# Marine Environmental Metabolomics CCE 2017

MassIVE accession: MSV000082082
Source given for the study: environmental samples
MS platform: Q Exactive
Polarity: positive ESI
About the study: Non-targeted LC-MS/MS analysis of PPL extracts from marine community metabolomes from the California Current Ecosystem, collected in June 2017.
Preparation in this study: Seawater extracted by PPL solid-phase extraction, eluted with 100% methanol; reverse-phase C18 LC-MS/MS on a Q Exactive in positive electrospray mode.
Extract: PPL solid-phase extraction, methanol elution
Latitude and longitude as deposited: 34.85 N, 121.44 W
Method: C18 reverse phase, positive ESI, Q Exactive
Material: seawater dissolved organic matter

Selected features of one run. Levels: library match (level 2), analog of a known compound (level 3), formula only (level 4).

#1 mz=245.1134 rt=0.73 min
137.071	23	C7H9N2O+
150.079	12
151.087	9	C8H11N2O+ (C2H6O4 lost)
163.087	8	C9H11N2O+ (CH6O4 lost)
184.085	12
186.100	214
197.092	13	C9H13N2O3+ (CH4O2 lost)
199.108	19	C9H15N2O3+ (CH2O2 lost)
209.092	41	C10H13N2O3+ (2 H2O lost)
227.102	12	C10H15N2O4+ (H2O lost)
230.090	146	C9H14N2O5+•
245.113	999	C10H17N2O5+ precursor
Assignment: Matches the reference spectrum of palythine. Formula C10H16N2O5, ion [M+H]+, structure COC1C(=N)CC(O)(CO)CC1=NCC(=O)O.

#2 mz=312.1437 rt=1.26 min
82.065	15
86.096	17
95.086	40	C7H11+
108.081	17
126.055	21	C6H8NO2+
152.071	47	C8H10NO2+
161.096	46	C11H13O+
172.060	17	C7H10NO4+
174.092	15
175.112	58	C12H15O+
193.122	24	C12H17O2+
202.123	22	C13H16NO+
203.107	98	C13H15O2+
213.125	15
220.097	24
220.134	37	C13H18NO2+ (C2H4O4 lost)
221.118	16	C13H17O3+ (C2H5NO3 lost)
230.118	40	C14H16NO2+ (CH6O4 lost)
236.091	18
248.128	79	C14H18NO3+ (CH2O2 + H2O lost)
250.144	36
266.102	58
266.139	259	C14H20NO4+ (CH2O2 lost)
276.125	36
294.098	63
294.134	170	C15H20NO5+ (H2O lost)
295.127	20
312.144	999	C15H22NO6+ precursor
Assignment: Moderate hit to 3-Pyrrolidineacetic acid, 2-carboxy-4-[(1Z,3E,5R)-5-carboxy-1-methyl-1,3-hexadien-1-yl]-, (2S,3S,4S)-, CC(=CC=CC(C)C(=O)O)C1CNC(C(=O)O)C1CC(=O)O; C15H21NO6 as [M+H]+. The formula is firmer than the structure.

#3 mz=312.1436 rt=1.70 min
80.050	27	C5H6N+
95.085	94	C7H11+
119.086	31	C9H11+
126.055	52	C6H8NO2+
133.101	56
161.096	28	C11H13O+
165.091	61	C10H13O2+
175.112	151	C12H15O+
180.089	24
193.123	64	C12H17O2+
198.076	28	C9H12NO4+
202.123	69	C13H16NO+
203.107	190	C13H15O2+
204.103	29
206.118	26
220.134	55	C13H18NO2+ (C2H4O4 lost)
221.117	24	C13H17O3+ (C2H5NO3 lost)
230.081	29
248.092	72
248.129	160	C14H18NO3+ (CH2O2 + H2O lost)
252.159	28
266.100	43
266.139	257	C14H20NO4+ (CH2O2 lost)
276.126	30
294.096	158
294.131	146
294.172	26
312.145	999	C15H22NO6+ precursor
Assignment: Level 3: C15H21NO6 | [M+H]+ | 3-Pyrrolidineacetic acid, 2-carboxy-4-[(1Z,3E,5R)-5-carboxy-1-methyl-1,3-hexadien-1-yl]-, (2S,3S,4S)- or isomer | CC(=CC=CC(C)C(=O)O)C1CNC(C(=O)O)C1CC(=O)O

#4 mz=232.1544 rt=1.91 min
85.029	999	C4H5O2+
173.081	209	C8H13O4+ (C3H9N lost)
214.050	39
232.155	415	C11H22NO4+ precursor
Assignment: Lipid: CAR 4:0 (C11H21NO4, [M+H]+).

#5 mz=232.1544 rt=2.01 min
85.029	999	C4H5O2+
173.081	183	C8H13O4+ (C3H9N lost)
232.155	445	C11H22NO4+ precursor
Assignment: Level 3: CAR 4:0 | C11H21NO4 | [M+H]+.

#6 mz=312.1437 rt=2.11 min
80.050	70	C5H6N+
95.086	126	C7H11+
119.086	44	C9H11+
126.055	54	C6H8NO2+
133.101	52
141.091	50	C8H13O2+
147.081	46	C10H11O+
152.071	57	C8H10NO2+
161.096	64	C11H13O+
165.091	64	C10H13O2+
172.061	55	C7H10NO4+
175.112	271	C12H15O+
179.107	42
180.088	55
193.122	109	C12H17O2+
198.076	40	C9H12NO4+
202.123	138	C13H16NO+
203.107	345	C13H15O2+
220.133	74	C13H18NO2+ (C2H4O4 lost)
221.117	70	C13H17O3+ (C2H5NO3 lost)
230.118	90	C14H16NO2+ (CH6O4 lost)
248.129	221	C14H18NO3+ (CH2O2 + H2O lost)
252.124	42
266.139	348	C14H20NO4+ (CH2O2 lost)
276.123	75	C15H18NO4+ (2 H2O lost)
294.097	80
294.134	285	C15H20NO5+ (H2O lost)
312.145	999	C15H22NO6+ precursor
Assignment: Level 3: C15H21NO6 | [M+H]+ | 3-Pyrrolidineacetic acid, 2-carboxy-4-[(1Z,3E,5R)-5-carboxy-1-methyl-1,3-hexadien-1-yl]-, (2S,3S,4S)- or isomer | CC(=CC=CC(C)C(=O)O)C1CNC(C(=O)O)C1CC(=O)O

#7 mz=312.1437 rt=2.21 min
80.050	71	C5H6N+
95.086	122	C7H11+
105.070	36	C8H9+
119.086	60	C9H11+
126.055	60	C6H8NO2+
133.102	49
141.091	44	C8H13O2+
147.081	45	C10H11O+
152.071	48	C8H10NO2+
161.097	52	C11H13O+
165.091	65	C10H13O2+
172.061	61	C7H10NO4+
175.112	286	C12H15O+
179.107	53
193.123	146	C12H17O2+
198.076	41	C9H12NO4+
202.123	119	C13H16NO+
203.107	369	C13H15O2+
220.098	38
220.133	94	C13H18NO2+ (C2H4O4 lost)
221.118	78	C13H17O3+ (C2H5NO3 lost)
230.118	83	C14H16NO2+ (CH6O4 lost)
248.128	212	C14H18NO3+ (CH2O2 + H2O lost)
266.139	294	C14H20NO4+ (CH2O2 lost)
276.123	55	C15H18NO4+ (2 H2O lost)
294.098	66
294.134	260	C15H20NO5+ (H2O lost)
312.144	999	C15H22NO6+ precursor
Assignment: Formula C15H21NO6, ion [M+H]+. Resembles 3-Pyrrolidineacetic acid, 2-carboxy-4-[(1Z,3E,5R)-5-carboxy-1-methyl-1,3-hexadien-1-yl]-, (2S,3S,4S)- (CC(=CC=CC(C)C(=O)O)C1CNC(C(=O)O)C1CC(=O)O) but not peak for peak; possibly an isomer.

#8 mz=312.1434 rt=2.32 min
80.050	85	C5H6N+
95.086	138	C7H11+
105.070	29	C8H9+
119.086	64	C9H11+
123.080	30
126.055	58	C6H8NO2+
133.101	62
141.091	55	C8H13O2+
147.080	47	C10H11O+
152.071	40	C8H10NO2+
161.096	44	C11H13O+
165.091	92	C10H13O2+
172.061	75	C7H10NO4+
175.112	352	C12H15O+
179.107	56
193.122	163	C12H17O2+
202.123	124	C13H16NO+
203.107	490	C13H15O2+
220.098	29
220.133	91	C13H18NO2+ (C2H4O4 lost)
221.117	96	C13H17O3+ (C2H5NO3 lost)
230.118	81	C14H16NO2+ (CH6O4 lost)
248.128	189	C14H18NO3+ (CH2O2 + H2O lost)
266.139	301	C14H20NO4+ (CH2O2 lost)
276.123	58	C15H18NO4+ (2 H2O lost)
294.098	42
294.133	231	C15H20NO5+ (H2O lost)
312.144	999	C15H22NO6+ precursor
Assignment: Tentative: 3-Pyrrolidineacetic acid, 2-carboxy-4-[(1Z,3E,5R)-5-carboxy-1-methyl-1,3-hexadien-1-yl]-, (2S,3S,4S)- (C15H21NO6, [M+H]+), CC(=CC=CC(C)C(=O)O)C1CNC(C(=O)O)C1CC(=O)O, or a close isomer.

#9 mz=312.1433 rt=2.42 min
80.050	73	C5H6N+
95.086	115	C7H11+
119.086	53	C9H11+
126.055	76	C6H8NO2+
133.101	52
141.091	37	C8H13O2+
147.081	40	C10H11O+
152.071	69	C8H10NO2+
161.096	60	C11H13O+
165.091	56	C10H13O2+
172.061	54	C7H10NO4+
175.112	235	C12H15O+
192.101	39	C11H14NO2+
193.122	109	C12H17O2+
198.076	42	C9H12NO4+
202.123	159	C13H16NO+
203.107	306	C13H15O2+
220.098	36
220.134	110	C13H18NO2+ (C2H4O4 lost)
221.117	64	C13H17O3+ (C2H5NO3 lost)
230.118	91	C14H16NO2+ (CH6O4 lost)
248.128	266	C14H18NO3+ (CH2O2 + H2O lost)
266.104	43
266.139	373	C14H20NO4+ (CH2O2 lost)
276.123	69	C15H18NO4+ (2 H2O lost)
294.098	61
294.134	265	C15H20NO5+ (H2O lost)
312.144	999	C15H22NO6+ precursor
Assignment: Formula C15H21NO6, ion [M+H]+. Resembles 3-Pyrrolidineacetic acid, 2-carboxy-4-[(1Z,3E,5R)-5-carboxy-1-methyl-1,3-hexadien-1-yl]-, (2S,3S,4S)- (CC(=CC=CC(C)C(=O)O)C1CNC(C(=O)O)C1CC(=O)O) but not peak for peak; possibly an isomer.

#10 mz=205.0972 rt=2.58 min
118.065	85	C8H8N+ (C3H5NO2 lost)
132.081	44	C9H10N+ (C2H3NO2 lost)
144.081	123	C10H10N+ (CH3NO2 lost)
146.060	735	C9H8NO+ (C2H5NO lost)
159.092	81	C10H11N2+ (CH2O2 lost)
170.060	42	C11H8NO+ (H2O + NH3 lost)
188.071	999	C11H10NO2+ (NH3 lost)
205.098	30	C11H13N2O2+ precursor
Assignment: [M+H]+ of Tryptophan (C11H12N2O2); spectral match. C(N)(Cc1c[nH]c2ccccc12)C(=O)O The isomer O=C(O)CNCc1c[nH]c2ccccc12 fits about as well.

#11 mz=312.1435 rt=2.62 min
80.050	91	C5H6N+
88.039	45	C3H6NO2+
95.086	135	C7H11+
112.039	53
119.086	52	C9H11+
123.081	60
126.055	65	C6H8NO2+
133.101	63
147.081	49	C10H11O+
152.071	87	C8H10NO2+
161.096	65	C11H13O+
165.091	70	C10H13O2+
172.061	65	C7H10NO4+
174.128	53	C12H16N+
175.112	273	C12H15O+
193.122	144	C12H17O2+
198.040	49
198.076	80	C9H12NO4+
202.123	218	C13H16NO+
203.107	376	C13H15O2+
220.133	155	C13H18NO2+ (C2H4O4 lost)
221.117	75	C13H17O3+ (C2H5NO3 lost)
230.118	146	C14H16NO2+ (CH6O4 lost)
248.128	461	C14H18NO3+ (CH2O2 + H2O lost)
266.139	474	C14H20NO4+ (CH2O2 lost)
276.123	140	C15H18NO4+ (2 H2O lost)
294.133	461	C15H20NO5+ (H2O lost)
312.144	999	C15H22NO6+ precursor
Assignment: Level 3: C15H21NO6 | [M+H]+ | 3-Pyrrolidineacetic acid, 2-carboxy-4-[(1Z,3E,5R)-5-carboxy-1-methyl-1,3-hexadien-1-yl]-, (2S,3S,4S)- or isomer | CC(=CC=CC(C)C(=O)O)C1CNC(C(=O)O)C1CC(=O)O

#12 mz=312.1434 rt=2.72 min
80.050	87	C5H6N+
95.086	151	C7H11+
105.070	35	C8H9+
119.086	62	C9H11+
123.080	29
126.055	60	C6H8NO2+
133.101	64
141.091	53	C8H13O2+
147.080	56	C10H11O+
147.117	26	C11H15+
152.071	26	C8H10NO2+
161.096	44	C11H13O+
165.091	88	C10H13O2+
172.060	82	C7H10NO4+
175.112	371	C12H15O+
179.107	64
193.122	170	C12H17O2+
202.123	118	C13H16NO+
203.107	484	C13H15O2+
220.133	73	C13H18NO2+ (C2H4O4 lost)
221.117	96	C13H17O3+ (C2H5NO3 lost)
230.118	78	C14H16NO2+ (CH6O4 lost)
239.128	26
248.128	160	C14H18NO3+ (CH2O2 + H2O lost)
266.138	279	C14H20NO4+ (CH2O2 lost)
276.123	42	C15H18NO4+ (2 H2O lost)
294.133	228	C15H20NO5+ (H2O lost)
312.144	999	C15H22NO6+ precursor
Assignment: C15H21NO6, [M+H]+: 3-Pyrrolidineacetic acid, 2-carboxy-4-[(1Z,3E,5R)-5-carboxy-1-methyl-1,3-hexadien-1-yl]-, (2S,3S,4S)- or an isomer (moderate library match). CC(=CC=CC(C)C(=O)O)C1CNC(C(=O)O)C1CC(=O)O
